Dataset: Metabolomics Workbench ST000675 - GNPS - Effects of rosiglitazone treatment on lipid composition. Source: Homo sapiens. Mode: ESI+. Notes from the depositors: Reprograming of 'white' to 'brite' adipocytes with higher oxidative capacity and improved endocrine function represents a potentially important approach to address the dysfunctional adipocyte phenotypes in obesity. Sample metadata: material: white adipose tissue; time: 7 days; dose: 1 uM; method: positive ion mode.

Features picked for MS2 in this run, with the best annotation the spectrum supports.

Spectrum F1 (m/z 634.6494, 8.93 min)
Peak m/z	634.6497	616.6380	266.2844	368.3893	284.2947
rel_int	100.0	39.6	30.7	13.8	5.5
annotation	C42H84NO2+ (precursor)	C42H82NO+ (H2O lost)	C18H36N+	C24H50NO+	C18H38NO+
Call: Composition C42H84NO2+; not identified further. (p = 1.00).
Ranked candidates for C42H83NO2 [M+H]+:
30% N-[(E,2S,3R)-3-hydroxyoctadec-4-en-2-yl]tetracosanamide, CCCCCCCCCCCCCC=CC(O)C(C)NC(=O)CCCCCCCCCCCCCCCCCCCCCCC
70% none of these

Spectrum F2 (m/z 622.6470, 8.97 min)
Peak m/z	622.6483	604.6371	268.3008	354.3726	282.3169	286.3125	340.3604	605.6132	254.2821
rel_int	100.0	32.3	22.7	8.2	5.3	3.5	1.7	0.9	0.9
annotation	C41H84NO2+ (precursor)	C41H82NO+ (H2O lost)	C18H38N+	C23H48NO+	C19H40N+	C18H40NO+	-	-	-
Call: Likely formula C41H83NO2 ([M+H]+, ion C41H84NO2+). (p = 0.98).
Ranked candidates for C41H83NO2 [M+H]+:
19% CCCCCCCCCCCCCCCCCCCCCCC(=O)NC(C)C(O)CCCCCCCCCCCCCCC (in silico)
81% none of these

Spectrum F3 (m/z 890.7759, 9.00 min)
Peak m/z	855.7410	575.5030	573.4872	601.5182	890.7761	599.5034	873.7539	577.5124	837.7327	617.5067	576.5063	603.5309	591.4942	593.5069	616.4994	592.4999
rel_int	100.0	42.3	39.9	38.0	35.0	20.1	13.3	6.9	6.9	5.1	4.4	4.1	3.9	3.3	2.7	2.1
annotation	C55H99O6+ (H2O + NH3 lost)	C37H67O4+	C37H65O4+	C39H69O4+	C55H104NO7+ (precursor)	-	C55H101O7+ (NH3 lost)	-	C55H97O5+ (2 H2O + NH3 lost)	-	-	-	-	-	-	-
Call: Likely formula C55H100O7 ([M+NH4]+, ion C55H104NO7+). (p = 0.97)

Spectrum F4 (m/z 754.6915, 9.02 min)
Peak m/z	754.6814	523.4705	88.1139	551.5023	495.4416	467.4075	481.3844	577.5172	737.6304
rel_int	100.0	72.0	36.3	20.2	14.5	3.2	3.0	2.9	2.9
annotation	-	C33H63O4+	-	C35H67O4+	C31H59O4+	C29H55O4+	-	-	-
Call: Composition C46H92NO6+; not identified further. (p = 0.98)

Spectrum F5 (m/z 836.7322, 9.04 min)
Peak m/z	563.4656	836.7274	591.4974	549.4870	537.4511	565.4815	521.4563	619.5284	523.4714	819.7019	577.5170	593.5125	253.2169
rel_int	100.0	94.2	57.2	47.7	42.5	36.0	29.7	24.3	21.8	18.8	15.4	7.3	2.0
annotation	C35H63O5+	C51H98NO7+ (precursor)	C37H67O5+	C35H65O4+	C33H61O5+	C35H65O5+	C33H61O4+	C39H71O5+	C33H63O4+	-	C37H69O4+	-	-
Call: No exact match. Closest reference: TG 47:1 ([M+NH4]+ 808.7389), shifted by +27.9949 (+CO). Likely C51H94O7, observed as [M+NH4]+. The link is tentative.

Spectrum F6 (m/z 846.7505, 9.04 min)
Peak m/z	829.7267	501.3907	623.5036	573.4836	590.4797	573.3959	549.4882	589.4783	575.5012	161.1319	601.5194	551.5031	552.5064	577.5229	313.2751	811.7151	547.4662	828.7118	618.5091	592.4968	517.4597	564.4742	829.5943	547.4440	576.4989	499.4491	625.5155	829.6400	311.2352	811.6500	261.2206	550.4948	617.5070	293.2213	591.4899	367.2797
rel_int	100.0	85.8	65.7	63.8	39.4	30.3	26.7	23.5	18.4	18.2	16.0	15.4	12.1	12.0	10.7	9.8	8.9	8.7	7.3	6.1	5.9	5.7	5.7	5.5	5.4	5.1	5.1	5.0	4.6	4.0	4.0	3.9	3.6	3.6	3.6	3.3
annotation	C53H97O6+ (NH3 lost)	-	-	-	C36H64NO5+	-	C35H65O4+	-	C37H67O4+	C12H17+	C39H69O4+	C35H67O4+	-	C37H69O4+	C19H37O3+	C53H95O5+ (H2O + NH3 lost)	-	-	C38H68NO5+	C36H66NO5+	C34H61O3+	-	-	-	C36H66NO4+	C34H59O2+	-	-	C22H31O+	-	C18H29O+	-	-	-	-	-
Call: Precursor ion composition C53H100NO6+; no structure assigned.

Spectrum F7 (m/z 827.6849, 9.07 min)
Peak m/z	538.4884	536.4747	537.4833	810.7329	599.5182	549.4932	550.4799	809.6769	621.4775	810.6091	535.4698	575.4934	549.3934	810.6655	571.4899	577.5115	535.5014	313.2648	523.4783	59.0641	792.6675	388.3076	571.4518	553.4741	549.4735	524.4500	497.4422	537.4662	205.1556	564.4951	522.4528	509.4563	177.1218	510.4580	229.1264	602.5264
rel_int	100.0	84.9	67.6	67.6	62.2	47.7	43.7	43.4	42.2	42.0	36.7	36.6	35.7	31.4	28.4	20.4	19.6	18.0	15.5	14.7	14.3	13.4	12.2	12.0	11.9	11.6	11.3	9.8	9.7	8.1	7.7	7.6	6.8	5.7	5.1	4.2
annotation	C36H62N2O+•	-	-	-	C38H67N2O3+	C38H63NO+•	C34H64NO4+	C51H89N2O5+ (H2O lost)	-	-	-	C36H65NO4+•	C31H53N2O6+	C51H88NO6+ (NH3 lost)	C34H67O6+	C39H65N2O+	C37H63N2+	C21H33N2+	C36H61NO+•	-	-	C21H42NO5+	-	C36H61N2O2+	C34H63NO4+•	C35H58NO2+	-	-	C9H21N2O3+	-	C32H60NO4+	C32H61O4+	-	-	-	-
Call: Composition C51H91N2O6+; not identified further. Another ion of the same compound would help confirm this. (p = 0.94)

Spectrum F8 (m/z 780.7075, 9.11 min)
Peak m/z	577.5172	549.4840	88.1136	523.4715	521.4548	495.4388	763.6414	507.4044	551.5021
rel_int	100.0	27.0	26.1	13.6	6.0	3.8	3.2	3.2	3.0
annotation	C37H69O4+	-	-	C33H63O4+	C33H61O4+	-	-	-	-
Call: Likely formula C48H90O6 ([M+NH4]+, ion C48H94NO6+). (p = 0.96)

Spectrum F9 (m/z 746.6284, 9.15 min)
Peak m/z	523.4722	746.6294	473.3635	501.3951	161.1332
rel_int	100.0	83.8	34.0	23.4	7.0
annotation	C33H63O4+	C46H84NO6+ (precursor)	C30H49O4+	C32H53O4+	C12H17+
Call: Likely formula C46H80O6 ([M+NH4]+, ion C46H84NO6+). Likely class: Glycerolipids. (p = 0.95).
Ranked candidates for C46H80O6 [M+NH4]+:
15% CCCCCCCCCCCCCCCC(=O)OCC(COC(=O)CCCCCCCCCCCCC)OC(=O)C(C)c1ccc(CC(C)C)cc1 (in silico)
4% CCCCCCCCCCCCCCCC(=O)OCC(COC(=O)C(C)c1ccc(CC(C)C)cc1)OC(=O)CCCCCCCCCCCCC (in silico)
81% none of these

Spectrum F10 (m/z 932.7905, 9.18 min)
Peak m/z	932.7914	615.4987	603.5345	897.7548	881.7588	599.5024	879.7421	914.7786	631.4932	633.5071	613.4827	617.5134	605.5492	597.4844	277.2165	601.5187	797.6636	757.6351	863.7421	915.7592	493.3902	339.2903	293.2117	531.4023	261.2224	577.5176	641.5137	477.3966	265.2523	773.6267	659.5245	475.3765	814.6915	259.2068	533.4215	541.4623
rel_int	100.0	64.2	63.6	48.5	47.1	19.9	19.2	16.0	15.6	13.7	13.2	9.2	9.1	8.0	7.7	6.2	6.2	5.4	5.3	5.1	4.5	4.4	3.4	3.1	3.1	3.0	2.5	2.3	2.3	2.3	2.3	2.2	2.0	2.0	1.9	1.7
annotation	C57H106NO8+ (precursor)	C39H67O5+	C39H71O4+	C57H101O7+ (H2O + NH3 lost)	-	C39H67O4+	C57H99O6+ (2 H2O + NH3 lost)	C57H104NO7+ (H2O lost)	C39H67O6+	C39H69O6+	-	C39H69O5+	C39H73O4+	-	C18H29O2+	C39H69O4+	-	C48H85O6+ (C9H21NO2 lost)	-	-	C30H53O5+	C21H39O3+	C18H29O3+	C33H55O5+	C18H29O+	C37H69O4+	-	-	-	-	-	-	-	-	-	-
Call: Composition C57H106NO8+; not identified further. (p = 0.99)

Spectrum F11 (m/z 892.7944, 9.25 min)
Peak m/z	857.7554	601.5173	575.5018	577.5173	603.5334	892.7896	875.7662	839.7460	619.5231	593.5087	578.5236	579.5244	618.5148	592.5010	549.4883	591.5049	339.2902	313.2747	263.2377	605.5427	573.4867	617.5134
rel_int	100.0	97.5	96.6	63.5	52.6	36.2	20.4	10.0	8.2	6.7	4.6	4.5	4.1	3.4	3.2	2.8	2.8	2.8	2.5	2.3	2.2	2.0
annotation	C55H101O6+ (H2O + NH3 lost)	-	C37H67O4+	C37H69O4+	C39H71O4+	C55H106NO7+ (precursor)	C55H103O7+ (NH3 lost)	C55H99O5+ (2 H2O + NH3 lost)	-	-	-	-	-	-	-	-	-	-	-	-	-	-
Call: Likely formula C55H102O7 ([M+NH4]+, ion C55H106NO7+). (p = 0.99)

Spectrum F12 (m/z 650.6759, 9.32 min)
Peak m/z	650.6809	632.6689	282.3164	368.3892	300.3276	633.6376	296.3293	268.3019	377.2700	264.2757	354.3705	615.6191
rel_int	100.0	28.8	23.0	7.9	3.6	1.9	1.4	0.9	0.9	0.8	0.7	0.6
annotation	C43H88NO2+ (precursor)	C43H86NO+ (H2O lost)	C19H40N+	C24H50NO+	C19H42NO+	-	-	-	-	-	-	-
Call: Likely formula C43H87NO2 ([M+H]+, ion C43H88NO2+). Likely class: Sphingolipids. (p = 0.94).
Ranked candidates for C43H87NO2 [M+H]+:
8% CCCCCCCCCCCCCCCCCCCCCCCC(=O)NC(CC)C(O)CCCCCCCCCCCCCCC (in silico)
7% CCCCCCCCCCCCCCCCCCCCCCCC(=O)NC(C)C(O)CCCCCCCCCCCCCCCC (in silico)
85% none of these

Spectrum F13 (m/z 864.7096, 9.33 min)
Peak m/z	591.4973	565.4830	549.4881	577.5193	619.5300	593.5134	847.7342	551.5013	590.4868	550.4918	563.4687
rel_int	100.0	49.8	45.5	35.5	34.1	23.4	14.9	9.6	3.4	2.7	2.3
annotation	C37H67O5+	C35H65O5+	C35H65O4+	C37H69O4+	C39H71O5+	C37H69O5+	-	C35H67O4+	-	-	-
Call: Ion formula probably C55H94NO6+.

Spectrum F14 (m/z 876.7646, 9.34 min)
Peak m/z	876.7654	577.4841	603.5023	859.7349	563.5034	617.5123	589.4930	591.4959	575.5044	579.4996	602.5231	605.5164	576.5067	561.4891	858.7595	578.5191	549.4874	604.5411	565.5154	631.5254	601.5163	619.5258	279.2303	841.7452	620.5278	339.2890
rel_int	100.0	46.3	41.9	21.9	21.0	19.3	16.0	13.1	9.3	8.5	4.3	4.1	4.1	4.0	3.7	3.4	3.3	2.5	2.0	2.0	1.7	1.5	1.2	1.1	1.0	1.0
annotation	C54H102NO7+ (precursor)	C36H65O5+	C38H67O5+	C54H99O7+ (NH3 lost)	C36H67O4+	C39H69O5+	-	C37H67O5+	C37H67O4+	C36H67O5+	-	C38H69O5+	-	C36H65O4+	C54H100NO6+ (H2O lost)	-	C35H65O4+	-	-	-	-	-	-	-	-	-
Call: Composition C54H102NO7+; not identified further. (p = 0.95)

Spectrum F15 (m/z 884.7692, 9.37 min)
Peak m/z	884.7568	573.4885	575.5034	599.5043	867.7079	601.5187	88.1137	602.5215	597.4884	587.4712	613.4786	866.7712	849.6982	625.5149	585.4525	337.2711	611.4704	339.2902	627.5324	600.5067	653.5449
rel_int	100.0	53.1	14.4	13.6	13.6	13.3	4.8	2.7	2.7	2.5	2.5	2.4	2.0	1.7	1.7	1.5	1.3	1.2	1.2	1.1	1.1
annotation	-	C37H65O4+	C37H67O4+	C39H67O4+	-	C39H69O4+	-	-	C39H65O4+	C37H63O5+	-	-	-	-	-	-	-	-	-	-	-
Call: triacylglycerol; TG 53:5; C56H98O6; [M+NH4]+. Only the total of carbons and double bonds is known.

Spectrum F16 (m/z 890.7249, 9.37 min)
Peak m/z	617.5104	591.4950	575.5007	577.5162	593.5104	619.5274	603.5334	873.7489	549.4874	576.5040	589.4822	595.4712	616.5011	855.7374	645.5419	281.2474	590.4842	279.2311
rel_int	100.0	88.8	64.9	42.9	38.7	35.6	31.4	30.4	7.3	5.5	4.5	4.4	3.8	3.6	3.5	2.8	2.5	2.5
annotation	C39H69O5+	C37H67O5+	C37H67O4+	C37H69O4+	-	C39H71O5+	C39H71O4+	-	C35H65O4+	-	C37H65O5+	C39H63O4+	-	-	-	-	-	-
Call: Ion formula probably C57H96NO6+.

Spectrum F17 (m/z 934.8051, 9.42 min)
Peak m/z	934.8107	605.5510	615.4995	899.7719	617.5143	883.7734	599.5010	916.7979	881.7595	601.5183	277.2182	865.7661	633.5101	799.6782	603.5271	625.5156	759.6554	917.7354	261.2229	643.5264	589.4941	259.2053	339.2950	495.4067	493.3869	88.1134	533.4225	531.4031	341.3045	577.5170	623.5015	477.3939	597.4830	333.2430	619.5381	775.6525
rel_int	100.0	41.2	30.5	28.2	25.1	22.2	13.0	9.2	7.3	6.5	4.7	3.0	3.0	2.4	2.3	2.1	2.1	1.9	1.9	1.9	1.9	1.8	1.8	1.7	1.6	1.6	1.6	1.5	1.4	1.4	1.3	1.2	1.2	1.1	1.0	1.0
annotation	C57H108NO8+ (precursor)	C39H73O4+	-	C57H103O7+ (H2O + NH3 lost)	C39H69O5+	-	-	C57H106NO7+ (H2O lost)	C57H101O6+ (2 H2O + NH3 lost)	C39H69O4+	C18H29O2+	-	C39H69O6+	-	-	-	C48H87O6+ (C9H21NO2 lost)	-	C18H29O+	-	-	C18H27O+	-	C30H55O5+	-	-	-	-	-	-	-	-	-	-	-	-
Call: Composition C57H108NO8+; not identified further. (p = 0.95)

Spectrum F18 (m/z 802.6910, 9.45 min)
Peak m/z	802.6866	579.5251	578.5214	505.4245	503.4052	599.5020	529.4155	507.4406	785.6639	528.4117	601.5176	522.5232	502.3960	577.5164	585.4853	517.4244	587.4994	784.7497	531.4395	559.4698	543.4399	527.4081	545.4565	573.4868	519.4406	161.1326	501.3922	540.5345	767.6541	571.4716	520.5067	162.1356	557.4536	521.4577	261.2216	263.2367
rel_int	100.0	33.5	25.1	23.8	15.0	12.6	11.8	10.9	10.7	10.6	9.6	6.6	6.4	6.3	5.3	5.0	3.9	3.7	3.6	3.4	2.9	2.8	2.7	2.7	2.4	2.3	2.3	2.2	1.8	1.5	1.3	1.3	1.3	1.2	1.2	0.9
annotation	C50H92NO6+ (precursor)	-	-	C32H57O4+	-	C39H67O4+	C33H55NO4+•	C32H59O4+	C50H89O6+ (NH3 lost)	-	C39H69O4+	C34H68NO2+	-	C37H69O4+	C38H65O4+	C33H57O4+	-	-	C34H59O4+	C36H63O4+	C35H59O4+	-	C35H61O4+	C37H65O4+	C33H59O4+	C12H17+	C32H53O4+	C34H70NO3+	C50H87O5+ (H2O + NH3 lost)	C37H63O4+	C34H66NO2+	-	-	-	-	-
Call: Composition C50H92NO6+; not identified further. Likely class: Glycerolipids. (p = 0.96)
